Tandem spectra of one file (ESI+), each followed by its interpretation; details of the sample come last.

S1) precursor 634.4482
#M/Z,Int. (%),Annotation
121.0642,53,C8H9O+
133.0852,98,C6H13O3+
147.0795,25,C10H11O+
149.0952,12,C10H13O+
163.1107,10,C11H15O+
165.0901,31,C10H13O2+
177.1107,13,C8H17O4+
209.1156,7,C12H17O3+
247.2040,100,C17H27O+
291.2302,73,C19H31O2+
Call: [M+NH4]+ of C33H60O10: Nonoxynol-9, CCCCCCCCCc1ccc(OCCOCCOCCOCCOCCOCCOCCOCCOCCO)cc1, or an isomer much like it. Likely class: Phenol ethers. Estimated probability 0.94. It comes off at 13.4 min.
Possible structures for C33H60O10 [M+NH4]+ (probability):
  Nonoxynol-9, CCCCCCCCCc1ccc(OCCOCCOCCOCCOCCOCCOCCOCCOCCO)cc1: 0.25
  CCC(C)CCC(CC)c1ccc(OCCOCCOCCOCCOCCOCCOCCOCCOCCO)cc1: 0.07
  CCC(C)CC(C)(CC)c1ccc(OCCOCCOCCOCCOCCOCCOCCOCCOCCO)cc1: 0.06
  CCCCCCC(C)(C)c1ccc(OCCOCCOCCOCCOCCOCCOCCOCCOCCO)cc1: 0.05
  not listed: 0.57

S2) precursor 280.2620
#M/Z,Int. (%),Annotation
95.0851,9,C7H11+
109.1007,9,C8H13+
123.1162,6,C9H15+
128.1062,5,C7H14NO+
135.1161,5,C10H15+
149.1317,6,C11H17+
165.1627,7,C12H21+
245.2249,46,C18H29+ loss of H2O + NH3
263.2355,69,C18H31O+ loss of NH3
280.2619,100,C18H34NO+ (precursor)
Call: Ion formula C18H34NO+; adduct and structure open. Likely class: Fatty Acyls. Estimated probability 1.00. It comes off at 18.4 min.

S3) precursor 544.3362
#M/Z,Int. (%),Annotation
104.1065,54,C5H14NO+
184.0723,100,C5H15NO4P+
526.3264,9,C28H49NO6P+ loss of H2O
544.3370,13,C28H51NO7P+ (precursor)
Call: lysophosphatidylcholine; LPC 20:4; C28H50NO7P; [M+H]+. It comes off at 13.4 min.

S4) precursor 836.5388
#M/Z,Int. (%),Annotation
91.0538,11,C7H7+
93.0694,9,C7H9+
95.0852,15,C7H11+
109.1006,11,C8H13+
117.0693,7,C9H9+
119.0849,10,C9H11+
131.0848,12,C10H11+
145.1006,8,C11H13+
341.3029,20,C21H41O3+
651.5310,100,
Call: PS 40:6, C46H78NO10P, [M+H]+; phosphatidylserine by its class-specific fragments. It comes off at 3.0 min.

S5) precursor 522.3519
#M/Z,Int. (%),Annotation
104.1066,51,C5H14NO+
159.0644,3,
184.0723,100,C5H15NO4P+
504.3423,10,C26H51NO6P+ loss of H2O
522.3525,18,C26H53NO7P+ (precursor)
Call: LPC 18:1, C26H52NO7P, [M+H]+; lysophosphatidylcholine by its class-specific fragments. It comes off at 18.0 min.

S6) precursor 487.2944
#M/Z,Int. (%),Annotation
319.1072,22,C17H20O4P+
375.1697,100,C21H28O4P+
431.2319,12,C25H36O4P+ loss of C4H8
Call: C29H44O4P+; most likely C29H43O4P as [M+H]+. No structure assigned. Likely class: Organic phosphoric acids and derivatives. Estimated probability 0.94. It comes off at 8.6 min.
Possible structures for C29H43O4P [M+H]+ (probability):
  CC(C)(C)c1cc2c(c(C(C)(C)C)c1)OP(=O)(O)Oc1c(cc(C(C)(C)C)cc1C(C)(C)C)C2: 0.52
  CC(C)(C)c1ccc2c(C(C)(C)C)c1Cc1c(C(C)(C)C)ccc(c1C(C)(C)C)OP(=O)(O)O2: 0.04
  COP1(=O)Oc2c(cc(C(C)(C)C)cc2C(C)(C)C)-c2cc(C(C)(C)C)cc(C(C)(C)C)c2O1: 0.04
  CC(C)(C)c1cc2c(c(C(C)(C)C)c1)Cc1c(cc(C(C)(C)C)cc1C(C)(C)C)OP(=O)(O)O2: 0.04
  not listed: 0.36

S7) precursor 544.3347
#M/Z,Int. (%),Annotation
104.1065,53,C5H14NO+
146.9810,12,C2H5NaO4P+
184.0721,12,
339.2876,7,C21H39O3+
485.2607,100,C23H43NaO7P+ loss of C3H9N
544.3336,8,C26H52NNaO7P+ (precursor)
Call: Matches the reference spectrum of LPC 18:1: C26H52NO7P, ion [M+Na]+. Class: lysophosphatidylcholine. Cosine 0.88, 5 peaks. It comes off at 16.9 min.

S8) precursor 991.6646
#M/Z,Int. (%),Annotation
104.1065,64,C5H14NO+
184.0722,100,C5H15NO4P+
478.3263,21,C24H49NO6P+
496.3366,99,C24H51NO7P+
Call: Ion formula C48H101N2O14P2+; adduct and structure open. Estimated probability 0.99. It comes off at 15.9 min.

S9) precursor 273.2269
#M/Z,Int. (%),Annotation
116.0701,11,C5H10NO2+
116.9674,4,
127.1224,10,C7H15N2+
129.1379,5,C7H17N2+
141.1379,8,C8H17N2+
185.1273,100,C9H17N2O2+ loss of C4H12N2
187.1430,13,C9H19N2O2+ loss of C4H10N2
199.1429,5,C10H19N2O2+ loss of C3H10N2
230.1851,4,
273.2273,18,C13H29N4O2+ (precursor)
Call: C13H29N4O2+; most likely C13H28N4O2 as [M+H]+. No structure assigned. Estimated probability 0.70. It comes off at 7.4 min.

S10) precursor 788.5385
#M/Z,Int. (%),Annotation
95.0853,15,C7H11+
104.1064,8,
109.1001,8,C8H13+
121.1002,5,C9H13+
184.0721,100,
341.3039,8,C21H41O3+
350.2661,6,C21H36NO3+
408.3103,4,C24H42NO4+
603.5306,65,C39H71O4+
723.1156,4,
Call: Fragments are those of a phosphatidylserine. Mass fits PS 36:2, C42H78NO10P, as [M+H]+. Sum composition; the individual chains are not resolved. It comes off at 16.5 min.

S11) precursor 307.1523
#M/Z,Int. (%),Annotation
99.0435,12,C5H7O2+
113.0591,100,C6H9O2+
141.0537,15,C7H9O3+
159.0795,8,C11H11O+
173.0952,6,C12H13O+
201.0896,17,C13H13O2+
207.1001,10,C12H15O3+
215.1052,8,C14H15O2+ loss of C3H8O3
233.1154,15,C14H17O3+ loss of C3H6O2
275.1262,64,C16H19O4+ loss of CH4O
Call: Ion formula probably C17H23O5+. Estimated probability 0.74. It comes off at 5.3 min.

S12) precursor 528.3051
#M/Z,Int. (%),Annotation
91.0537,8,C7H7+
93.0693,10,C7H9+
95.0852,10,C7H11+
105.0692,7,C8H9+
107.0850,7,C8H11+
119.0849,6,C9H11+
121.1004,7,C9H13+
133.1001,6,C10H13+
356.2926,9,C24H38NO+
387.2869,100,C25H39O3+
Call: [M+H]+ of LPE 22:5, C27H46NO7P (rule-based lipid annotation). It comes off at 14.3 min.

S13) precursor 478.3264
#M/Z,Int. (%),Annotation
124.9992,3,C2H6O4P+
163.0146,5,C5H8O4P+
181.0251,2,C5H10O5P+
184.0723,2,C5H15NO4P+
239.2357,1,C16H31O+
283.2619,1,C18H35O2+
419.2540,18,C21H40O6P+ loss of C3H9N
420.2573,3,
478.3265,100,C24H49NO6P+ (precursor)
Call: Ion formula C24H49NO6P+; adduct and structure open. Likely class: Glycerophospholipids. Estimated probability 0.99. It comes off at 16.2 min.

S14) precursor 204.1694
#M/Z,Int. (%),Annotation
116.0702,37,C5H10NO2+ loss of C4H12N2
133.0966,18,C5H13N2O2+ loss of C4H9N
187.1432,97,C9H19N2O2+ loss of NH3
204.1695,100,C9H22N3O2+ (precursor)
Call: Ion formula C9H22N3O2+; adduct and structure open. Estimated probability 0.99. It comes off at 5.7 min.
Possible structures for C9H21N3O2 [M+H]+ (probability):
  methyl N-[3-(4-aminobutylamino)propyl]carbamate, COC(=O)NCCCNCCCCN: 0.10
  NCCCNCCCCNC(=O)CO (in silico): 0.03
  methyl N-[4-(3-aminopropylamino)butyl]carbamate, COC(=O)NCCCCNCCCN (in silico): 0.03
  not listed: 0.84

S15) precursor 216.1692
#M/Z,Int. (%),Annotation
110.0959,69,C7H12N+
116.0700,45,C5H10NO2+
128.0699,30,C6H10NO2+ loss of C4H12N2
130.0855,6,C6H12NO2+ loss of C4H10N2
141.1378,29,C8H17N2+ loss of C2H5NO2
147.1120,36,C6H15N2O2+ loss of C4H7N
185.1272,91,C9H17N2O2+ loss of CH5N
187.1429,8,C9H19N2O2+ loss of CH3N
199.1428,9,C10H19N2O2+ loss of NH3
216.1693,100,C10H22N3O2+ (precursor)
Call: C10H22N3O2+; most likely C10H21N3O2 as [M+H]+. No structure assigned. Estimated probability 0.82. It comes off at 3.6 min.

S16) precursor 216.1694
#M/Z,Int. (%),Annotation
110.0959,73,C7H12N+
116.0700,44,C5H10NO2+
128.0700,15,C6H10NO2+ loss of C4H12N2
130.0855,5,C6H12NO2+ loss of C4H10N2
141.1378,33,C8H17N2+ loss of C2H5NO2
147.1120,34,C6H15N2O2+ loss of C4H7N
185.1273,97,C9H17N2O2+ loss of CH5N
187.1430,8,C9H19N2O2+ loss of CH3N
199.1428,7,C10H19N2O2+ loss of NH3
216.1694,100,C10H22N3O2+ (precursor)
Call: C10H22N3O2+; most likely C10H21N3O2 as [M+H]+. No structure assigned. Likely class: Carboxylic acids and derivatives. Estimated probability 0.82. It comes off at 4.6 min.

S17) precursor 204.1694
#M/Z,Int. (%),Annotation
116.0700,2,C5H10NO2+ loss of C4H12N2
130.0856,4,C6H12NO2+ loss of C3H10N2
133.0963,1,C5H13N2O2+ loss of C4H9N
143.1616,2,
145.0484,1,
147.1120,2,C6H15N2O2+ loss of C3H7N
155.1171,4,C8H15N2O+ loss of CH7NO
172.1435,3,C8H18N3O+ loss of CH4O
187.1430,27,C9H19N2O2+ loss of NH3
204.1693,100,C9H22N3O2+ (precursor)
Call: Ion formula C9H22N3O2+; adduct and structure open. Estimated probability 0.99. It comes off at 4.7 min.
Possible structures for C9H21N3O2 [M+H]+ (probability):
  methyl N-[3-(4-aminobutylamino)propyl]carbamate, COC(=O)NCCCNCCCCN: 0.10
  NCCCNCCCCNC(=O)CO (in silico): 0.03
  methyl N-[4-(3-aminopropylamino)butyl]carbamate, COC(=O)NCCCCNCCCN (in silico): 0.03
  not listed: 0.84

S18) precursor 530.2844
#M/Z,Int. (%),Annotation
103.0386,89,C4H7O3+
133.0852,27,C6H13O3+
157.0484,18,C7H9O4+
165.0903,15,C10H13O2+
203.1780,29,C15H23+
269.2256,20,C20H29+
291.2302,17,C19H31O2+
359.2043,40,
389.2656,100,C24H37O4+
485.3437,22,
Call: C26H45NO8P+; most likely C26H44NO8P as [M+H]+. No structure assigned. Estimated probability 0.93. It comes off at 14.2 min.
Possible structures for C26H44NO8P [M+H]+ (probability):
  CCCCCC=CCC=CCC=CCC=CCCCC(=O)OCC(COP(=O)(O)OCCN)OC=O (in silico): 0.07
  CCCCCC=CCC=CCC=CCC=CCCCC(=O)OC(COC=O)COP(=O)(O)OCCN (in silico): 0.06
  not listed: 0.87

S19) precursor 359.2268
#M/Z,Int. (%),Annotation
116.0700,5,C5H10NO2+
130.0855,21,C6H12NO2+
185.1273,5,C9H17N2O2+
199.1429,100,C10H19N2O2+
213.1219,5,C10H17N2O3+
215.1375,7,C10H19N2O3+
258.1800,11,C12H24N3O3+
359.2267,27,C16H31N4O5+ (precursor)
Call: Ion formula probably C16H31N4O5+. Estimated probability 0.64. It comes off at 3.7 min.

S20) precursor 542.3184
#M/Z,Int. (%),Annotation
104.1065,54,C5H14NO+
146.9810,6,C2H5NaO4P+
483.2452,100,C23H41NaO7P+ loss of C3H9N
542.3182,17,C26H50NNaO7P+ (precursor)
Call: C26H50NNaO7P+; most likely C26H50NO7P as [M+Na]+. No structure assigned. Likely class: Glycerophospholipids. Estimated probability 0.98. It comes off at 13.6 min.

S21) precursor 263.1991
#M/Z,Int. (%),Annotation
121.1007,8,C9H13+
135.1163,8,C10H15+
149.1318,8,C11H17+
161.1317,8,C12H17+
193.1214,6,C12H17O2+ loss of C5H10
203.1784,11,C15H23+ loss of C2H4O2
207.1369,9,C13H19O2+ loss of C4H8
227.1784,7,C17H23+ loss of 2 H2O
245.1889,11,C17H25O+ loss of H2O
263.1993,100,C17H27O2+ (precursor)
Call: Ion formula C17H27O2+; adduct and structure open. Estimated probability 1.00. It comes off at 6.6 min.

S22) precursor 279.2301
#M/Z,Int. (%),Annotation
95.0851,31,C7H11+
109.1007,20,C8H13+
123.1161,20,C9H15+
137.1317,16,C10H17+
151.1473,7,C11H19+
173.1313,8,
195.1367,8,C12H19O2+ loss of C6H12
209.1521,8,C13H21O2+ loss of C5H10
261.2196,9,C18H29O+ loss of H2O
279.2301,100,C18H31O2+ (precursor)
Call: Ion formula C18H31O2+; adduct and structure open. Estimated probability 1.00. It comes off at 9.2 min.

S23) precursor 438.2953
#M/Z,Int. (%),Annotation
155.0095,4,C3H8O5P+
266.2827,100,C18H36N+
284.2932,43,C18H38NO+
364.2590,13,C18H39NO4P+ loss of C3H6O2
420.2849,20,C21H43NO5P+ loss of H2O
438.2952,18,C21H45NO6P+ (precursor)
Call: Lipid LPE O-16:1 (C21H44NO6P, [M+H]+), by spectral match. Belongs to ether lysophosphatidylethanolamine. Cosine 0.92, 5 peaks. It comes off at 18.4 min.

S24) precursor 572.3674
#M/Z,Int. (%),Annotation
104.1065,50,C5H14NO+
184.0722,100,C5H15NO4P+
554.3579,10,C30H53NO6P+ loss of H2O
572.3677,13,C30H55NO7P+ (precursor)
Call: Fragments are those of a lysophosphatidylcholine. Mass fits LPC 22:4, C30H54NO7P, as [M+H]+. It comes off at 17.1 min.

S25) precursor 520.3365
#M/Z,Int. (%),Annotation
104.1065,59,C5H14NO+
184.0722,100,C5H15NO4P+
502.3264,11,C26H49NO6P+ loss of H2O
520.3365,18,C26H51NO7P+ (precursor)
Call: Level 3: LPC 18:2 | C26H50NO7P | [M+H]+. It comes off at 13.6 min.

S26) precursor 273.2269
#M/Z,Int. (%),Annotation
98.0960,5,C6H12N+
116.0700,15,C5H10NO2+
127.1223,10,C7H15N2+
129.1379,7,C7H17N2+
141.1379,9,C8H17N2+
185.1273,100,C9H17N2O2+ loss of C4H12N2
187.1430,15,C9H19N2O2+ loss of C4H10N2
199.1429,9,C10H19N2O2+ loss of C3H10N2
230.1848,4,
273.2271,17,C13H29N4O2+ (precursor)
Call: C13H29N4O2+; most likely C13H28N4O2 as [M+H]+. No structure assigned. Estimated probability 0.70. It comes off at 11.0 min.

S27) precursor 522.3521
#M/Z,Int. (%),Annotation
104.1066,51,C5H14NO+
184.0723,100,C5H15NO4P+
339.2878,3,
504.3425,10,C26H51NO6P+ loss of H2O
522.3528,17,C26H53NO7P+ (precursor)
Call: Lipid: LPC 18:1 (C26H52NO7P, [M+H]+). It comes off at 16.9 min.

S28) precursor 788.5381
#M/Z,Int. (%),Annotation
95.0849,15,C7H11+
97.1005,7,C7H13+
123.1156,7,C9H15+
135.1159,9,C10H15+
184.0720,53,
265.2498,8,
341.3029,7,C21H41O3+
447.4860,6,
603.5297,100,C39H71O4+
698.7113,6,
Call: Level 3: PS 36:2 | C42H78NO10P | [M+H]+. It comes off at 11.2 min.

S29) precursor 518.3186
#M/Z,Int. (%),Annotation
104.1065,50,C5H14NO+
146.9810,15,C2H5NaO4P+
313.2720,9,C19H37O3+
459.2455,100,C21H41NaO7P+ loss of C3H9N
518.3191,9,C24H50NNaO7P+ (precursor)
Call: [M+Na]+ of LPC 16:0, C24H50NO7P. Estimated probability 0.97. It comes off at 15.8 min.

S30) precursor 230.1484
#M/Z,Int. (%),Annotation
116.0701,90,C5H10NO2+
130.0855,11,C6H12NO2+
155.1170,14,C8H15N2O+ loss of C2H5NO2
198.1224,100,C9H16N3O2+ loss of CH4O
213.1219,11,C10H17N2O3+ loss of NH3
230.1486,97,C10H20N3O3+ (precursor)
Call: Ion formula C10H20N3O3+; adduct and structure open. Estimated probability 0.98. It comes off at 3.7 min.

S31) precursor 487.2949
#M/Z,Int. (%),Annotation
319.1079,22,C17H20O4P+
375.1701,100,C21H28O4P+
431.2325,14,C25H36O4P+ loss of C4H8
Call: C29H44O4P+; most likely C29H43O4P as [M+H]+. No structure assigned. Likely class: Organic phosphoric acids and derivatives. Estimated probability 0.94. It comes off at 2.7 min.
Possible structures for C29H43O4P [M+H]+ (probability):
  CC(C)(C)c1cc2c(c(C(C)(C)C)c1)OP(=O)(O)Oc1c(cc(C(C)(C)C)cc1C(C)(C)C)C2: 0.33
  CC(C)(C)c1ccc2c(C(C)(C)C)c1Cc1c(C(C)(C)C)ccc(c1C(C)(C)C)OP(=O)(O)O2: 0.04
  COP1(=O)Oc2c(cc(C(C)(C)C)cc2C(C)(C)C)-c2cc(C(C)(C)C)cc(C(C)(C)C)c2O1: 0.04
  CC(C)(C)c1cc2c(c(C(C)(C)C)c1)Cc1c(cc(C(C)(C)C)cc1C(C)(C)C)OP(=O)(O)O2: 0.04
  not listed: 0.55

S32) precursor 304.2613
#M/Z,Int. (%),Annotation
119.0849,20,C9H11+
121.1005,23,C9H13+
133.1004,22,C10H13+
175.1471,19,C13H19+
189.1625,25,C14H21+
203.1781,51,C15H23+
245.2248,33,C18H29+ loss of C2H5NO
269.2248,61,C20H29+ loss of H2O + NH3
287.2353,100,C20H31O+ loss of NH3
304.2617,52,C20H34NO+ (precursor)
Call: Ion formula C20H34NO+; adduct and structure open. Likely class: Fatty Acyls. Estimated probability 1.00. It comes off at 18.2 min.

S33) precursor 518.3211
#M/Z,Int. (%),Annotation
104.1065,50,C5H14NO+
184.0722,100,C5H15NO4P+
500.3108,7,C26H47NO6P+ loss of H2O
518.3213,12,C26H49NO7P+ (precursor)
Call: Level 3: LPC 18:3 | C26H48NO7P | [M+H]+. Double-bond position and branching are not determined. It comes off at 11.3 min.

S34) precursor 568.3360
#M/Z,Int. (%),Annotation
104.1066,54,C5H14NO+
184.0723,100,C5H15NO4P+
550.3258,8,C30H49NO6P+ loss of H2O
568.3366,10,C30H51NO7P+ (precursor)
Call: Level 3: LPC 22:6 | C30H50NO7P | [M+H]+. It comes off at 13.0 min.

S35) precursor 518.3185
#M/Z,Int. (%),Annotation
104.1065,52,C5H14NO+
146.9810,11,C2H5NaO4P+
313.2722,6,C19H37O3+
459.2457,100,C21H41NaO7P+ loss of C3H9N
518.3187,8,C24H50NNaO7P+ (precursor)
Call: [M+Na]+ of LPC 16:0, C24H50NO7P. Estimated probability 0.97. It comes off at 16.9 min.

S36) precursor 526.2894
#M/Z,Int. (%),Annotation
91.0539,12,C7H7+
93.0695,12,C7H9+
105.0694,11,C8H9+
107.0851,10,C8H11+
119.0848,12,C9H11+
124.9992,11,
131.0848,11,C10H11+
181.0249,27,C5H10O5P+
354.2773,17,C24H36NO+
385.2718,100,C25H37O3+
Call: Level 3: LPE 22:6 | C27H44NO7P | [M+H]+. It comes off at 13.4 min.

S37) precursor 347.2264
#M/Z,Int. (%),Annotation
116.0700,21,C5H10NO2+
187.1429,100,C9H19N2O2+
203.1375,5,C9H19N2O3+
215.1377,3,
347.2274,14,C15H31N4O5+ (precursor)
Call: Formula C15H30N4O5 ([M+H]+), rings plus double bonds: 3. No structure assigned. It comes off at 3.7 min.

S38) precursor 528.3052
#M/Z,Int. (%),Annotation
91.0539,19,C7H7+
93.0693,23,C7H9+
95.0850,20,C7H11+
104.1063,51,C5H14NO+
119.0848,26,C9H11+
131.0843,19,C10H11+
133.1004,21,C10H13+
184.0720,100,C5H15NO4P+
387.2867,79,C25H39O3+
469.2656,30,
Call: Ion formula C27H47NO7P+; adduct and structure open. Likely class: Glycerophospholipids. Estimated probability 1.00. It comes off at 15.8 min.

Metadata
Species: Mus musculus
MS platform: LTQ Orbitrap Velos Pro
Study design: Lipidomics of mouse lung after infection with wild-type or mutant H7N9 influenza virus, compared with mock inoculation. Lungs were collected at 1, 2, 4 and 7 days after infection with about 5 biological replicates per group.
Material: lung
Method: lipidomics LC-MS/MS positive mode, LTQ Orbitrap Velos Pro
Time: 4 days
Dataset: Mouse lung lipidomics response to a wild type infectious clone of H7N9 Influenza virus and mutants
Keywords: omics, lipidomics, H7N9
Accession: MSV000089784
